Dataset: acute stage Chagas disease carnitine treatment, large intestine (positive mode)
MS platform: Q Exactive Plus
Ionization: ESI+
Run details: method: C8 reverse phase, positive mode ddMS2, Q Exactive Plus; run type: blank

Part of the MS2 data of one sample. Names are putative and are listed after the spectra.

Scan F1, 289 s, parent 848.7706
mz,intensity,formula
184.0732,100,C9H12O4+•
86.0968,45,C5H12N+
575.5021,43,
81.0703,36,C6H9+
67.0548,34,C5H7+
95.0859,32,C7H11+
551.5028,21,
71.0861,21,C5H11+
124.9998,19,
576.5066,16,
69.0704,15,C5H9+
109.1013,13,C8H13+
146.9815,13,
85.1016,12,C6H13+
Scan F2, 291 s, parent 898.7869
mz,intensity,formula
601.5181,100,
81.0704,83,C6H9+
67.0548,81,C5H7+
95.0859,66,C7H11+
599.5027,61,
93.0702,33,C7H9+
69.0705,31,C5H9+
602.5220,30,
600.5056,29,
79.0547,29,C6H7+
109.1014,25,C8H13+
603.5327,22,
83.0860,19,C6H11+
91.0546,18,C7H7+
Scan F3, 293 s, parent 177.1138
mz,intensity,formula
137.0822,100,C6H9N4+ loss of C3H4
177.1136,88,C9H13N4+ (precursor)
136.0482,73,
136.0869,71,C7H10N3+ loss of C2H3N
95.0607,52,C5H7N2+ loss of C4H6N2
134.0713,45,C7H8N3+ loss of C2H5N
135.0666,37,C6H7N4+ loss of C3H6
135.0790,31,C7H9N3+•
110.0714,29,C5H8N3+ loss of C4H5N
88.0219,28,
119.0493,28,
175.0979,28,
160.0758,27,
136.0746,26,C6H8N4+•
Scan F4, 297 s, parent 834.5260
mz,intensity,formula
184.0732,100,
86.0968,63,C5H12N+
207.9979,50,C3H8NNaO6P+
120.9662,24,
146.9817,23,C2H5NaO4P+
67.0548,22,C5H7+
124.9998,21,
81.0704,18,C6H9+
95.0859,15,C7H11+
91.0545,14,C7H7+
79.0547,13,C6H7+
93.0702,11,C7H9+
651.5290,11,
69.0705,11,C5H9+
Scan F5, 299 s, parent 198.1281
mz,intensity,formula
91.0546,100,C7H7+
74.0969,17,
198.1272,12,C14H16N+ (precursor)
92.0578,6,
70.0656,6,C4H8N+
85.0763,5,
110.0714,5,
100.0760,4,
181.1002,4,
69.0702,4,C5H9+
113.0820,4,
Scan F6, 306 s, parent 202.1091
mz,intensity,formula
161.0821,100,C8H9N4+ loss of C2H3N
202.1093,55,C10H12N5+ (precursor)
120.0558,33,C6H6N3+ loss of C4H6N2
122.0714,18,C6H8N3+ loss of C4H4N2
134.0714,16,C7H8N3+ loss of C3H4N2
93.0449,15,C5H5N2+
154.1591,13,
163.0979,12,C8H11N4+ loss of C2HN
162.0892,12,
200.2373,12,
81.0453,12,C4H5N2+
179.0929,12,
160.0869,11,C9H10N3+ loss of CH2N2
95.0608,11,C5H7N2+
Scan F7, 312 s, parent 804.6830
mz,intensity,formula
184.0732,100,C5H15NO4P+
86.0968,29,C5H12N+
124.9998,18,C2H6O4P+
185.0768,8,
120.9662,7,
164.0080,7,
57.0706,6,C4H9+
67.0549,6,C5H7+
81.0704,5,C6H9+
60.0814,5,C3H10N+
264.2678,4,
Scan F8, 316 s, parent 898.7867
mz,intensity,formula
601.5180,100,
67.0548,77,C5H7+
81.0704,74,C6H9+
95.0859,58,C7H11+
599.5030,57,
69.0705,30,C5H9+
602.5216,30,
600.5064,27,
93.0703,25,C7H9+
79.0547,24,C6H7+
109.1014,21,C8H13+
603.5325,20,
83.0859,18,C6H11+
91.0546,16,C7H7+
Scan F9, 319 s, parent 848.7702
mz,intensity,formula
184.0732,100,C9H12O4+•
575.5026,75,
81.0703,60,C6H9+
95.0858,55,C7H11+
67.0548,51,C5H7+
86.0968,41,C5H12N+
551.5029,40,
69.0704,29,C5H9+
71.0861,28,C5H11+
576.5041,28,
83.0859,24,C6H11+
124.9998,20,
109.1014,19,C8H13+
577.5141,19,
Scan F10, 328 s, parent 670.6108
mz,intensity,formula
670.6087,100,C42H81NNaO3+ (precursor)
57.0707,5,C4H9+
95.0859,5,C7H11+
60.0449,4,C2H6NO+
264.2673,4,C16H35NNa+
55.0549,4,C4H7+
465.4220,3,
395.4400,3,
136.9801,3,
Scan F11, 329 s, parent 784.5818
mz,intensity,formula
184.0732,100,
86.0968,60,C5H12N+
146.9817,40,C2H5NaO4P+
57.0706,29,C4H9+
71.0861,22,C5H11+
124.9998,20,
95.0859,16,C7H11+
207.9981,15,C3H8NNaO6P+
81.0704,14,C6H9+
85.1016,13,C6H13+
67.0548,13,C5H7+
69.0705,11,C5H9+
120.9662,8,
83.0860,8,C6H11+
Scan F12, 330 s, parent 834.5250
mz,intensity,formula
184.0731,100,
207.9979,90,C3H8NNaO6P+
86.0968,74,C5H12N+
120.9661,31,
146.9816,30,C2H5NaO4P+
124.9375,22,
67.0548,21,C5H7+
81.0703,19,C6H9+
124.9998,18,
95.0859,18,C7H11+
91.0546,16,C7H7+
776.5921,16,
463.2184,15,
71.0735,15,
Scan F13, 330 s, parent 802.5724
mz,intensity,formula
184.0732,100,C5H15NO4P+
86.0968,29,C5H12N+
124.9998,21,C2H6O4P+
120.9662,5,
60.0814,5,C3H10N+
185.0767,5,
Scan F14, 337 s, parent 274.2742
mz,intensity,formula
274.2736,100,C16H36NO2+ (precursor)
88.0760,12,
70.0656,11,
57.0705,9,C4H9+
88.0220,9,
121.0286,8,
106.0865,8,
256.2631,4,C16H34NO+ loss of H2O
197.0446,3,
67.0548,3,C5H7+
167.0340,3,
72.0814,2,
102.0915,2,
95.0859,2,C7H11+
Scan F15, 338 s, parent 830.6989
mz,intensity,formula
184.0732,100,C5H15NO4P+
86.0968,30,C5H12N+
124.9998,21,C2H6O4P+
60.0814,6,C3H10N+
185.0768,5,
Scan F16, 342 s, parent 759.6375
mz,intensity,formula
184.0732,100,C5H15NO4P+
86.0968,28,C5H12N+
124.9999,20,C2H6O4P+
60.0814,6,C3H10N+
Scan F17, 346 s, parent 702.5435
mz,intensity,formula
184.0732,100,C5H15NO4P+
339.2887,32,
86.0968,29,C5H12N+
124.9998,19,C2H6O4P+
69.0705,9,C5H9+
81.0704,9,C6H9+
95.0859,9,C7H11+
364.2596,8,
340.2919,8,
67.0548,8,C5H7+
55.0549,7,C4H7+
60.0815,7,C3H10N+
90.9770,7,
83.0860,7,C6H11+
Scan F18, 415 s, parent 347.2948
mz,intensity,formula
347.2934,100,C23H39O2+ (precursor)
81.0703,90,C6H9+
67.0547,86,C5H7+
93.0702,78,C7H9+
121.1011,77,
95.0858,60,C7H11+
107.0860,53,C8H11+
79.0548,51,C6H7+
135.1170,45,C10H15+
136.0481,38,
105.0702,37,C8H9+
133.1012,31,C10H13+
109.1015,29,C8H13+
91.0546,28,C7H7+
Scan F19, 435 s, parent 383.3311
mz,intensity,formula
383.3302,100,C27H43O+ (precursor)
95.0860,58,C7H11+
81.0704,55,C6H9+
109.0648,41,C7H9O+
109.1013,32,C8H13+
97.0649,30,C6H9O+
93.0701,28,C7H9+
69.0704,25,C5H9+
105.0700,24,C8H9+
107.0855,23,C8H11+
57.0704,23,C4H9+
67.0547,22,C5H7+
145.1011,21,C11H13+
147.1167,20,C11H15+
Scan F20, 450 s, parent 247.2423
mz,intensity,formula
95.0859,100,C7H11+
247.2413,93,C18H31+ (precursor)
81.0704,82,C6H9+
136.0482,77,
121.1014,67,
124.0870,63,
67.0548,62,C5H7+
135.1166,51,C10H15+
79.0548,50,C6H7+
84.9600,48,
93.0701,47,C7H9+
107.0856,46,C8H11+
109.1013,41,C8H13+
69.0705,41,C5H9+

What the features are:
F1 (848.7706): Precursor ion composition C53H102NO6+; no structure assigned.
F2 (898.7869): Level 3: TG 54:5 | C57H100O6 | [M+NH4]+.
F3 (177.1138): Ion formula C9H13N4+; adduct and structure open.
F4 (834.5260): Ion formula C44H78NNaO10P+; adduct and structure open. Likely class: Glycerophospholipids. Another ion of the same compound would help confirm this.
F5 (198.1281): Ion formula C14H16N+; adduct and structure open. Likely class: Benzene and substituted derivatives.
F6 (202.1091): Ion formula C10H12N5+; adduct and structure open.
F7 (804.6830): ether phosphatidylcholine; PC O-38:0; C46H94NO7P; [M+H]+.
F8 (898.7867): Level 3: TG 54:5 | C57H100O6 | [M+NH4]+.
F9 (848.7702): Formula only (level 4): ion C53H102NO6+; adduct uncertain.
F10 (670.6108): [M+Na]+ of Cer 42:2;O2, C42H81NO3. Another ion of the same compound would help confirm this.
F11 (784.5818): Ion formula C42H84NNaO8P+; adduct and structure open. Likely class: Glycerophospholipids.
F12 (834.5250): Ion formula C44H78NNaO10P+; adduct and structure open. Likely class: Glycerophospholipids. Another ion of the same compound would help confirm this.
F13 (802.5724): The ion is best explained as C47H81NO7P+.
F14 (274.2742): Ion formula C16H36NO2+; adduct and structure open. Likely class: Fatty Acyls.
F15 (830.6989): [M+H]+ of PC O-40:1, C48H96NO7P (rule-based lipid annotation).
F16 (759.6375): Level 3: SM 38:1;O2 | C43H87N2O6P | [M+H]+.
F17 (702.5435): Ion formula C39H77NO7P+; adduct and structure open. Likely class: Glycerophospholipids.
F18 (347.2948): Ion formula C23H39O2+; adduct and structure open.
F19 (383.3311): Ion formula C27H43O+; adduct and structure open. Likely class: Steroids and steroid derivatives.
F20 (247.2423): Ion formula C18H31+; adduct and structure open.
